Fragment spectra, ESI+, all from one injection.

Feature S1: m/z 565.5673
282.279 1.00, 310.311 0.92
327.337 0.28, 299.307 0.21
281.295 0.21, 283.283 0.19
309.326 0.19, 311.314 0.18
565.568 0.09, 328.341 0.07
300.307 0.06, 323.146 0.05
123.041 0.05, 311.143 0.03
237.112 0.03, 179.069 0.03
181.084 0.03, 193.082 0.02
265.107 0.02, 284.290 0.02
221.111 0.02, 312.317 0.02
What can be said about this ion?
Likely formula C36H72N2O2 ([M+H]+, ion C36H73N2O2+). (p = 0.97). It comes off at 12.8 min.
Assigned peaks: 565.568 precursor; 327.337 C20H43N2O+; 310.311 C20H40NO+; 309.326 C20H41N2+; 299.307 C18H39N2O+; 282.279 C18H36NO+; 281.295 C18H37N2+
Candidates for C36H72N2O2 [M+H]+, with the chance of each: N-[2-(hexadecanoylamino)ethyl]octadecanamide, CCCCCCCCCCCCCCCCCC(=O)NCCNC(=O)CCCCCCCCCCCCCCC: 0.52; other: 0.48

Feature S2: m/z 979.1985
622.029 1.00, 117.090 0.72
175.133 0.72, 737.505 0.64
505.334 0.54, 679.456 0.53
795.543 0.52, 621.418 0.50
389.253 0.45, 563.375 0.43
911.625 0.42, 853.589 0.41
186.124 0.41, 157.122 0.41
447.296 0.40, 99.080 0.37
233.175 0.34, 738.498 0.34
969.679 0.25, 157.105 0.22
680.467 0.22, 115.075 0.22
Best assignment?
No annotation. It comes off at 11.2 min.

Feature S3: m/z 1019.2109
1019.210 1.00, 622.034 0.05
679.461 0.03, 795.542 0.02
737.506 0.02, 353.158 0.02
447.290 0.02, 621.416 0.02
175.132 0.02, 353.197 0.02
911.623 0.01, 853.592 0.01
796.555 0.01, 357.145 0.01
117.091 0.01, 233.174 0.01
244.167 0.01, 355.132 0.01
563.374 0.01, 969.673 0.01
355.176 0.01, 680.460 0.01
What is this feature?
Not annotated. It comes off at 11.5 min.

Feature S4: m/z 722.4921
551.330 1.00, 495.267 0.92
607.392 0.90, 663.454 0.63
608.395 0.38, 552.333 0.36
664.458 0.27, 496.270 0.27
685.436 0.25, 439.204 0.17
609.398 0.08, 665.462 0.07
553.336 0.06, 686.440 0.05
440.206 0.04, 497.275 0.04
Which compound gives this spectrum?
Unassigned. It comes off at 11.5 min.

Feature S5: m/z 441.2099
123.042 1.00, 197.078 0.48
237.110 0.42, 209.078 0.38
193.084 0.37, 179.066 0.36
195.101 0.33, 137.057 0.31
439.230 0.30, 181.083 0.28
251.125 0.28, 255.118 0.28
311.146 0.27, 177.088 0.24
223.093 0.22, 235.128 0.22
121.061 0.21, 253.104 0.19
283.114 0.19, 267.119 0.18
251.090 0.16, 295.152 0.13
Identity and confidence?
Not annotated. It comes off at 13.0 min.

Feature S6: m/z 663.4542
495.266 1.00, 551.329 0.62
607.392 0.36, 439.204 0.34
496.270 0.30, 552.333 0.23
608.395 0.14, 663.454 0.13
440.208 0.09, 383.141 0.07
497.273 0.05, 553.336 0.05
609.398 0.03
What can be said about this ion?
Neutral formula C42H63O4P ([M+H]+); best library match Tris(2,4-di-tert-butylphenyl)phosphate, SMILES CC(C)(C)c1ccc(OP(=O)(Oc2ccc(C(C)(C)C)cc2C(C)(C)C)Oc2ccc(C(C)(C)C)cc2C(C)(C)C)c(C(C)(C)C)c1. Belongs to Organic acids and derivatives / Organic phosphoric acids and derivatives. Possibly an in-source product of S4. It comes off at 11.5 min.
Assigned peaks: 663.454 precursor; 607.392 C38H56O4P+ loss of C4H8; 551.329 C34H48O4P+; 495.266 C30H40O4P+; 439.204 C26H32O4P+; 383.141 C22H24O4P+

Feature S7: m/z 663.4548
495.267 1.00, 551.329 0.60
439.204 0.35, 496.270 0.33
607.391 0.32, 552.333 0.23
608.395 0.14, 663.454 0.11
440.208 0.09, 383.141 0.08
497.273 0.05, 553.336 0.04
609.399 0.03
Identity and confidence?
Tris(2,4-di-tert-butylphenyl)phosphate, C42H63O4P, [M+H]+, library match (level 2). SMILES CC(C)(C)c1ccc(OP(=O)(Oc2ccc(C(C)(C)C)cc2C(C)(C)C)Oc2ccc(C(C)(C)C)cc2C(C)(C)C)c(C(C)(C)C)c1. (Organic acids and derivatives / Organic phosphoric acids and derivatives) Co-elutes with S4, which gives this ion as a fragment: possibly formed in the source. It comes off at 11.5 min.
Assigned peaks: 663.454 precursor; 607.391 C38H56O4P+ loss of C4H8; 551.329 C34H48O4P+; 495.267 C30H40O4P+; 439.204 C26H32O4P+; 383.141 C22H24O4P+

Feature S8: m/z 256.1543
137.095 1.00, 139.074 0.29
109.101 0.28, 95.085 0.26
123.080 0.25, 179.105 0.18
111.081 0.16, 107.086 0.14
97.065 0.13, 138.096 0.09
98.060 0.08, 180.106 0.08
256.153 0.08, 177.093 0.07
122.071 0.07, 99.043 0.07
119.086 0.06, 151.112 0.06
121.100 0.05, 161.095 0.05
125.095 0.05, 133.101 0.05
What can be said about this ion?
Composition C13H22NO4+; not identified further. (p = 0.97). It comes off at 11.4 min.
Assigned peaks: 256.153 precursor; 151.112 C10H15O+; 137.095 C9H13O+; 133.101 C10H13+; 123.080 C8H11O+; 121.100 C9H13+; 119.086 C9H11+; 111.081 C7H11O+; 109.101 C8H13+; 107.086 C8H11+; 99.043 C5H7O2+; 98.060 C5H8NO+; 97.065 C6H9O+; 95.085 C7H11+

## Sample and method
Source given for the study: food metagenome
Instrument: maXis
Preparation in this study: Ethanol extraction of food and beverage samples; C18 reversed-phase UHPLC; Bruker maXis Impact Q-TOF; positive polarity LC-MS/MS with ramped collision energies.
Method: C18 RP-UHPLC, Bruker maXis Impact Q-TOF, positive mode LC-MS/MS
Material: food and beverage
Extract: ethanol
Title: Global Foodomics dataset 3500
Tags: food
